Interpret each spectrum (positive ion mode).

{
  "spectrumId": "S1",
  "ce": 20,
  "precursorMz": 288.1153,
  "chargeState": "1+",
  "ions": {"41.0373": [0.21, "C3H5+"],"56.0485": [0.23, "C3H6N+"],"70.0645": [0.92, "C4H8N+"],"74.0220": [0.30, "C2H4NO2+"],"116.0697": [1.00, "C5H10NO2+ loss of C6H8N2O4"],"127.0470": 0.23,"145.0575": 0.36,"173.0904": [0.30, "C7H13N2O3+ loss of C4H5NO3"],"225.1039": 0.16,"270.1034": 0.18}
}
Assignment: C11H18N3O6+; most likely C11H17N3O6 as [M+H]+. No structure assigned. RT 3.2 min.
Ranked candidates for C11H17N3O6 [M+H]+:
  Asp-Gly-Pro, NC(CC(=O)O)C(=O)NCC(=O)N1CCCC1C(=O)O: 0.22
  NC(CC(=O)NCC(=O)N1CCCC1C(=O)O)C(=O)O (in silico): 0.14
  none of these: 0.64

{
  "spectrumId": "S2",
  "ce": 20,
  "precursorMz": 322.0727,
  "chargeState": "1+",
  "ions": {"56.0485": [0.78, "C3H6N+"],"68.9967": [0.37, "C3HO2+"],"84.0438": [1.00, "C4H6NO+"],"130.0483": [0.25, "C5H8NO3+ loss of C6H8O7"],"174.0377": [0.27, "C6H8NO5+ loss of C5H8O5"],"194.0425": [0.82, "C9H8NO4+ loss of C2H8O6"],"212.0531": [0.76, "C9H10NO5+ loss of C2H6O5"],"222.0373": [0.33, "C10H8NO5+ loss of CH8O5"],"240.0471": [0.57, "C10H10NO6+ loss of CH6O4"],"258.0564": 0.36}
}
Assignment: C11H16NO10+; most likely C11H15NO10 as [M+H]+. No structure assigned. RT 3.2 min.
Ranked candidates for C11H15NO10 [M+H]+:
  O=C(O)CCC(NC(=O)CC(O)(CC(=O)O)C(=O)O)C(=O)O: 0.10
  O=C(O)CCC(NC(=O)C(O)(CC(=O)O)CC(=O)O)C(=O)O: 0.07
  none of these: 0.83

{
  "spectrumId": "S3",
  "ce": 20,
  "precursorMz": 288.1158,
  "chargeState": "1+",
  "ions": {"44.0482": [0.15, "C2H6N+"],"56.0496": [0.13, "C3H6N+"],"60.0783": 0.14,"70.0267": [0.18, "C3H4NO+"],"70.0651": [1.00, "C4H8N+"],"74.0229": [0.25, "C2H4NO2+"],"100.0386": [0.14, "C4H6NO2+ loss of C7H12N2O4"],"116.0686": [0.61, "C5H10NO2+ loss of C6H8N2O4"],"127.0480": [0.17, "C5H7N2O2+ loss of C6H11NO4"],"173.0865": 0.13}
}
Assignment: C11H18N3O6+; most likely C11H17N3O6 as [M+H]+. No structure assigned. RT 3.2 min.
Ranked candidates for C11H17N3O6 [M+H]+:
  Asp-Gly-Pro, NC(CC(=O)O)C(=O)NCC(=O)N1CCCC1C(=O)O: 0.22
  NC(CC(=O)NCC(=O)N1CCCC1C(=O)O)C(=O)O (in silico): 0.14
  none of these: 0.64

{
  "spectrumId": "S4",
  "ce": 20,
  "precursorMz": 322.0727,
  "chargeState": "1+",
  "ions": {"41.0380": [0.22, "C3H5+"],"43.0175": [0.23, "C2H3O+"],"56.0490": [1.00, "C3H6N+"],"68.9975": [0.27, "C3HO2+"],"84.0433": [0.29, "C4H6NO+"],"148.0352": 0.27,"156.0271": [0.27, "C6H6NO4+ loss of C5H10O6"],"194.0423": [0.85, "C9H8NO4+ loss of C2H8O6"],"212.0533": [0.53, "C9H10NO5+ loss of C2H6O5"],"240.0474": [0.41, "C10H10NO6+ loss of CH6O4"]}
}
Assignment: C11H16NO10+; most likely C11H15NO10 as [M+H]+. No structure assigned. Likely class: Carboxylic acids and derivatives. RT 3.2 min.
Ranked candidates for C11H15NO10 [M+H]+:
  O=C(O)CCC(NC(=O)CC(O)(CC(=O)O)C(=O)O)C(=O)O: 0.10
  O=C(O)CCC(NC(=O)C(O)(CC(=O)O)CC(=O)O)C(=O)O: 0.07
  none of these: 0.83

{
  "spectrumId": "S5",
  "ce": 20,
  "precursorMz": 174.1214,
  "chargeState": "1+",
  "ions": {"43.0167": [0.04, "C2H3O+ loss of C5H13N3O"],"45.0324": [0.20, "C2H5O+ loss of C5H11N3O"],"45.0384": 0.06,"46.0645": [1.00, "C2H8N+ loss of C5H8N2O2"],"71.0599": [0.22, "C3H7N2+ loss of C4H9NO2"],"72.0647": 0.04,"87.0412": 0.04}
}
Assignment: C7H16N3O2+; most likely C7H15N3O2 as [M+H]+. No structure assigned. RT 3.2 min.
Ranked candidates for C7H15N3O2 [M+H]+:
  4-[[amino(dimethylamino)methylidene]amino]butanoic acid, CN(C)C(N)=NCCCC(=O)O: 0.45
  none of these: 0.55

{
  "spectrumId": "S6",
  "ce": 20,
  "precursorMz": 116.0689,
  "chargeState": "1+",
  "ions": {"41.0380": [1.00, "C3H5+ loss of C2H5NO2"],"43.0175": [0.58, "C2H3O+ loss of C3H7NO"],"43.9358": 0.12,"63.8902": 0.12,"70.0653": [0.70, "C4H8N+ loss of CH2O2"],"72.9362": 0.59,"110.8919": 0.12}
}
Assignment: The ion is C5H10NO2+. May be an in-source fragment. RT 3.2 min.

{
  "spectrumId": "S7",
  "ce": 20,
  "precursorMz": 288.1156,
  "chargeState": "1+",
  "ions": {"55.0541": [0.10, "C4H7+"],"56.0478": [0.16, "C3H6N+"],"70.0642": [1.00, "C4H8N+"],"74.0584": [0.09, "C3H8NO+"],"98.0216": [0.08, "C4H4NO2+ loss of C7H14N2O4"],"116.0681": 0.43,"127.0475": 0.08,"173.0547": [0.22, "C6H9N2O4+ loss of C5H9NO2"],"173.0875": 0.13,"193.0962": [0.09, "C10H13N2O2+ loss of CH5NO4"]}
}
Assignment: C11H18N3O6+; most likely C11H17N3O6 as [M+H]+. No structure assigned. RT 3.2 min.
Ranked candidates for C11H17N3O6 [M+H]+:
  Asp-Gly-Pro, NC(CC(=O)O)C(=O)NCC(=O)N1CCCC1C(=O)O: 0.22
  NC(CC(=O)NCC(=O)N1CCCC1C(=O)O)C(=O)O (in silico): 0.14
  none of these: 0.64

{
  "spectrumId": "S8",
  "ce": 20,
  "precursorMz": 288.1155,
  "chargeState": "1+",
  "ions": {"70.0650": [1.00, "C4H8N+"],"74.0232": [0.23, "C2H4NO2+"],"116.0706": [0.45, "C5H10NO2+ loss of C6H8N2O4"],"127.0485": [0.13, "C5H7N2O2+ loss of C6H11NO4"],"127.0845": [0.11, "C6H11N2O+ loss of C5H7NO5"],"128.0697": [0.16, "C6H10NO2+ loss of C5H8N2O4"],"145.0604": [0.32, "C5H9N2O3+ loss of C6H9NO3"],"173.0910": [0.30, "C7H13N2O3+ loss of C4H5NO3"],"224.1001": [0.20, "C10H14N3O3+ loss of CH2O2 + H2O"],"242.1091": 0.11}
}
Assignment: C11H18N3O6+; most likely C11H17N3O6 as [M+H]+. No structure assigned. RT 3.2 min.
Ranked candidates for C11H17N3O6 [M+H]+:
  Asp-Gly-Pro, NC(CC(=O)O)C(=O)NCC(=O)N1CCCC1C(=O)O: 0.22
  NC(CC(=O)NCC(=O)N1CCCC1C(=O)O)C(=O)O (in silico): 0.14
  none of these: 0.64

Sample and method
Source: Homo sapiens
Mass spectrometer: Bruker TIMS tof MS
Preparation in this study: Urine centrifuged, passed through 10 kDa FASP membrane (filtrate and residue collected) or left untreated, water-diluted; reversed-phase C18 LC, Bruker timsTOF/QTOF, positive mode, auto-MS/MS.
Material: urine
Extract: FASP filtrate
This injection: sample source: Urine; chromatography: Reversed phase; Bruker Intensity Solo 1.8 C18-2 (2.1 × 100 mm 1.8 μm 90 Å); factor: Metabolite peak Area
Study: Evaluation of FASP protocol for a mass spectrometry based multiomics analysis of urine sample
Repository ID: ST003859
